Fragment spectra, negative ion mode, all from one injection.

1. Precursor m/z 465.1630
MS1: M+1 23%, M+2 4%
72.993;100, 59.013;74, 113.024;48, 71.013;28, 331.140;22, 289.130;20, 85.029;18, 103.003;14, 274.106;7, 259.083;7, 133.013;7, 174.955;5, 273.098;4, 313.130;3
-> Likely formula C20H26N4O9 ([M-H]-, ion C20H25N4O9-). Confidence 0.91. Observed at 367 s. CE 35.

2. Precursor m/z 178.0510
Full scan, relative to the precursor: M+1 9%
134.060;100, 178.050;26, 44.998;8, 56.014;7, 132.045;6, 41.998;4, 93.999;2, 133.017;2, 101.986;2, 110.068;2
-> The ion is C9H8NO3-. Confidence 1.00. Observed at 381 s. CE 35.

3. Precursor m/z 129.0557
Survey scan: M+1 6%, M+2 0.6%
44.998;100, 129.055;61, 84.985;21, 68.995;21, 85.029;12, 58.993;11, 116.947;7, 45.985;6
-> The ion is C6H9O3-. Confidence 0.99. Observed at 381 s. CE 35.

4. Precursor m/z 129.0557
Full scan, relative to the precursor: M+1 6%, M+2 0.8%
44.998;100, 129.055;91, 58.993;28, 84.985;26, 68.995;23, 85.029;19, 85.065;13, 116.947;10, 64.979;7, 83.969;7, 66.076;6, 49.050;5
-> The ion is C6H9O3-. Confidence 0.99. Observed at 384 s. CE 35.

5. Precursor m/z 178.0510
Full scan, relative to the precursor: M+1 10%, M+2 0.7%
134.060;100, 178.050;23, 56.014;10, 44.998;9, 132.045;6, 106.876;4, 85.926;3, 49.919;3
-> The ion is C9H8NO3-. Confidence 1.00. Observed at 386 s. CE 35.

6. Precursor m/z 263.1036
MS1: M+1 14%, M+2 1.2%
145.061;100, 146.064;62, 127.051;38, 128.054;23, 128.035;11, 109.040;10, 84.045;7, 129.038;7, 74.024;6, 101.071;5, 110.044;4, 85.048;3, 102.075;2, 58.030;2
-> C13H16N2O4, seen as [M-H]-; assigned to Phenylacetylglutamine, NC(=O)CCC(NC(=O)Cc1ccccc1)C(=O)O. Confidence 0.98. Observed at 386 s. CE 35.
Possible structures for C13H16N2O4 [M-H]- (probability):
0.98 Phenylacetylglutamine, NC(=O)CCC(NC(=O)Cc1ccccc1)C(=O)O
0.02 not listed

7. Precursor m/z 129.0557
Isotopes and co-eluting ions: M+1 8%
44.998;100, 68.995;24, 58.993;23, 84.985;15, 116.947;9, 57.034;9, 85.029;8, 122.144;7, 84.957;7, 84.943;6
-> The ion is C6H9O3-. Confidence 0.99. Observed at 388 s. CE 35.

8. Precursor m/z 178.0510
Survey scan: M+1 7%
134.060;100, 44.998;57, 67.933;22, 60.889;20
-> The ion is C9H8NO3-. Confidence 1.00. Observed at 389 s. CE 35.

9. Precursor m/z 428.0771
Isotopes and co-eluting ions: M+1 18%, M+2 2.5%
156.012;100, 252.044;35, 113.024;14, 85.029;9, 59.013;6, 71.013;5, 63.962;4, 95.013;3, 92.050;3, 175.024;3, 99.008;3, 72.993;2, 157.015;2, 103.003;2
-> The ion is C16H18N3O9S-. Confidence 1.00. Observed at 391 s. CE 35.

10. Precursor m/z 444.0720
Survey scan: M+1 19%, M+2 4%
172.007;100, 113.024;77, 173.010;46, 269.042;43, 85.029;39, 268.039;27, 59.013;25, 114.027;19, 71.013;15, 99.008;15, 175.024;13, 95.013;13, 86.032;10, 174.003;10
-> Likely formula C16H19N3O10S ([M-H]-, ion C16H18N3O10S-). Confidence 0.91. Observed at 393 s. CE 35.

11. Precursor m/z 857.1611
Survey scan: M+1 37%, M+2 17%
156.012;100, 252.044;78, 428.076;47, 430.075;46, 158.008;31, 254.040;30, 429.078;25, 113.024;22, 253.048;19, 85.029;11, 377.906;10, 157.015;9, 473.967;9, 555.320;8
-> The ion is C32H37N6O18S2-. This ion alone may not settle the call. Confidence 0.98. Observed at 395 s. CE 35.

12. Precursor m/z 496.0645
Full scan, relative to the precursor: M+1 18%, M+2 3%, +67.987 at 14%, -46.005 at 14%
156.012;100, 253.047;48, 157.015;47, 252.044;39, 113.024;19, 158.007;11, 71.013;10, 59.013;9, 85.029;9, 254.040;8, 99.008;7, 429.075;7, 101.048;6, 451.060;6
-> The ion is C17H19N3NaO11S-. This ion alone may not settle the call. Confidence 0.98. Observed at 395 s. CE 35.

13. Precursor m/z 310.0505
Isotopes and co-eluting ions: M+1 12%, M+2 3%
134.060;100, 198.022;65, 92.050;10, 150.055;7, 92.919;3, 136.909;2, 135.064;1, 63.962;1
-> Likely formula C12H13N3O5S ([M-H]-, ion C12H12N3O5S-). Confidence 0.99. Observed at 396 s. CE 35.
Possible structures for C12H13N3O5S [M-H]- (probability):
0.19 N4-acetyl-5-hydroxysulfamethoxazole*, CC(=O)Nc1ccc(S(=O)(=O)Nc2cc(CO)on2)cc1
0.03 COc1cc(NS(=O)(=O)c2ccc(NC(C)=O)cc2)no1 (in silico)
0.78 not listed

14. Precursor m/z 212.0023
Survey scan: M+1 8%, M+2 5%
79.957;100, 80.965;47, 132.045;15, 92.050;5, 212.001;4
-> Likely formula C8H7NO4S ([M-H]-, ion C8H6NO4S-). Class: Organic sulfuric acids and derivatives. Confidence 0.98. Observed at 397 s. CE 35.
Possible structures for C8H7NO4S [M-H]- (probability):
0.30 Indoxyl sulfate, O=S(=O)(O)Oc1c[nH]c2ccccc12
0.03 O=S(=O)(O)Oc1ccc2[nH]ccc2c1 (in silico)
0.67 not listed

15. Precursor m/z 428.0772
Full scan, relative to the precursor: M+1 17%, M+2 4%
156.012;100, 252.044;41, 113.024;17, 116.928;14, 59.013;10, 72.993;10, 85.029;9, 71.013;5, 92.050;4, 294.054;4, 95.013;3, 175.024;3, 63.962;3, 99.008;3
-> The ion is C16H18N3O9S-. Confidence 1.00. Observed at 397 s. CE 35.

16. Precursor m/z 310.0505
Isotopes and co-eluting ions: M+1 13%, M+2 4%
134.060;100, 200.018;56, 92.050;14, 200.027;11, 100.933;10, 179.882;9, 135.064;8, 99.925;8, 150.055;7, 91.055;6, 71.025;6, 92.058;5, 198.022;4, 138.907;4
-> Likely formula C12H13N3O5S ([M-H]-, ion C12H12N3O5S-). Class: Benzene and substituted derivatives. Confidence 0.92. Observed at 399 s. CE 35.
Possible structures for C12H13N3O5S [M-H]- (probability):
0.21 N4-acetyl-5-hydroxysulfamethoxazole*, CC(=O)Nc1ccc(S(=O)(=O)Nc2cc(CO)on2)cc1
0.09 N-[4-(3,5-dioxopiperazin-1-yl)sulfonylphenyl]acetamide, CC(=O)Nc1ccc(S(=O)(=O)N2CC(=O)NC(=O)C2)cc1
0.04 COc1cc(NS(=O)(=O)c2ccc(NC(C)=O)cc2)no1 (in silico)
0.66 not listed

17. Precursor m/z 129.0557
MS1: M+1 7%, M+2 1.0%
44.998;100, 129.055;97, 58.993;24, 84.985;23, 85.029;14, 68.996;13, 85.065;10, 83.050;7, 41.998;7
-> The ion is C6H9O3-. Confidence 0.99. Observed at 399 s. CE 35.

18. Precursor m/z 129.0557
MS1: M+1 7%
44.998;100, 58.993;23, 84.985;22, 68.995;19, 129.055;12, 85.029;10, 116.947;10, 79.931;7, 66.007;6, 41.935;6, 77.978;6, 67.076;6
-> The ion is C6H9O3-. Confidence 0.99. Observed at 405 s. CE 35.

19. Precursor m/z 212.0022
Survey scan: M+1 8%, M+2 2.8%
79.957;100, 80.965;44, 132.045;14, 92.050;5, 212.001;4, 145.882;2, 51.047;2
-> Likely formula C8H7NO4S ([M-H]-, ion C8H6NO4S-). Class: Organic sulfuric acids and derivatives. Confidence 0.97. Observed at 406 s. CE 35.
Possible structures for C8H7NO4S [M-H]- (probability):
0.30 Indoxyl sulfate, O=S(=O)(O)Oc1c[nH]c2ccccc12
0.03 O=S(=O)(O)Oc1ccc2[nH]ccc2c1 (in silico)
0.67 not listed

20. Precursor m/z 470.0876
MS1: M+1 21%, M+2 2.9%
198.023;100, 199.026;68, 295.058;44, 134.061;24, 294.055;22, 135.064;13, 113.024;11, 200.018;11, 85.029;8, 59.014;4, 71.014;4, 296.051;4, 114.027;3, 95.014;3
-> Likely formula C18H21N3O10S ([M-H]-, ion C18H20N3O10S-). Confidence 0.96. Observed at 408 s. CE 35.
Possible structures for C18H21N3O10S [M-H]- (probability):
0.12 CC(=O)Nc1ccc(S(=O)(=O)N(c2cc(C)on2)C2OC(C(=O)O)C(O)C(O)C2O)cc1 (in silico)
0.88 not listed

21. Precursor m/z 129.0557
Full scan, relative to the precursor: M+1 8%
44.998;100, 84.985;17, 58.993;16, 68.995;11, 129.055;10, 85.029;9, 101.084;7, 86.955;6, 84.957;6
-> The ion is C6H9O3-. Confidence 0.99. Observed at 409 s. CE 35.

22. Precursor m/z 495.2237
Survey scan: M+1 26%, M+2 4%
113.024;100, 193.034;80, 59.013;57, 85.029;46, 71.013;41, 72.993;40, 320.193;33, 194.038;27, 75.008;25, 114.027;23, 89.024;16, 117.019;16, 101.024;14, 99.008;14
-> Likely formula C25H36O10 ([M-H]-, ion C25H35O10-). Confidence 0.96. Observed at 412 s. CE 35.

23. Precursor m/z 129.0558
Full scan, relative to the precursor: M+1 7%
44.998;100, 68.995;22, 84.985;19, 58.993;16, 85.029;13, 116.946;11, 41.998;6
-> The ion is C6H9O3-. Confidence 0.99. Observed at 413 s. CE 35.

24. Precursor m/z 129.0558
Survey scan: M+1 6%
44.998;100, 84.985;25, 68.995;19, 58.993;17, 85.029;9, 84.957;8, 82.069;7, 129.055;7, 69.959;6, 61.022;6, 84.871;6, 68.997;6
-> The ion is C6H9O3-. Confidence 0.99. Observed at 416 s. CE 35.

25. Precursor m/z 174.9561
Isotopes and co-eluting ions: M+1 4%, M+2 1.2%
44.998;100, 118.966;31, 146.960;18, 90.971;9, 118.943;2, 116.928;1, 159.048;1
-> The ion is CH3O8S-. Possibly formed in the source. Confidence 0.98. Observed at 417 s. CE 35.

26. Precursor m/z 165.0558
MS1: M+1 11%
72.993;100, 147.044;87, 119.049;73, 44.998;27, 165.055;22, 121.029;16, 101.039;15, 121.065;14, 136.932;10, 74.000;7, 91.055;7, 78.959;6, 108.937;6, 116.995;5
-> [M-H]- of 3-phenyllactic acid (C9H10O3); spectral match. O=C(O)C(O)Cc1ccccc1. Observed at 419 s. CE 35.

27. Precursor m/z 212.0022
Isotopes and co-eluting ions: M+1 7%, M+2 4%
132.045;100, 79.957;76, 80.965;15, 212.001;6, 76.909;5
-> Likely formula C8H7NO4S ([M-H]-, ion C8H6NO4S-). Confidence 1.00. Observed at 419 s. CE 35.
Possible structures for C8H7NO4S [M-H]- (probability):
0.30 Indoxyl sulfate, O=S(=O)(O)Oc1c[nH]c2ccccc12
0.03 O=S(=O)(O)Oc1ccc2[nH]ccc2c1 (in silico)
0.67 not listed

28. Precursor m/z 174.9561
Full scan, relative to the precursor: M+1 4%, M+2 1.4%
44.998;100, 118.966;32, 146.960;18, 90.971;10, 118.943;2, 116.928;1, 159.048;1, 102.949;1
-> The ion is CH3O8S-. Possibly formed in the source. Confidence 0.98. Observed at 420 s. CE 35.

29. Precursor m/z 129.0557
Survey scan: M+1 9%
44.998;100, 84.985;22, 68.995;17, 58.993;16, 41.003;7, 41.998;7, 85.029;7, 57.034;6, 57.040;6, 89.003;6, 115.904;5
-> The ion is C6H9O3-. Confidence 0.99. Observed at 420 s. CE 35.

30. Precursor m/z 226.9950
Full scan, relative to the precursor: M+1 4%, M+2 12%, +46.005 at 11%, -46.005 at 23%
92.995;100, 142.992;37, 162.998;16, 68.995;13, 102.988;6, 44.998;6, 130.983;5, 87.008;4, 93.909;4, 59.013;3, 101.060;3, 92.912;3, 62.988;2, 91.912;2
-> The ion is C5H2F7O2-. Confidence 0.99. Observed at 429 s. CE 35.

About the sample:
Organism or sample type: Homo sapiens
MS platform: Thermo Orbitrap Fusion Lumos Tribrid
Study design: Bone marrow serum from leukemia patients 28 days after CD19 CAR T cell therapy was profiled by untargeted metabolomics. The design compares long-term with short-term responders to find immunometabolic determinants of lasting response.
Material: bone marrow serum
Treatment: CD19 CAR T cell therapy
Method: reversed-phase negative
Clinical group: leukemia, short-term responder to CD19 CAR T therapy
Time: day 28 after CAR T infusion
Dataset: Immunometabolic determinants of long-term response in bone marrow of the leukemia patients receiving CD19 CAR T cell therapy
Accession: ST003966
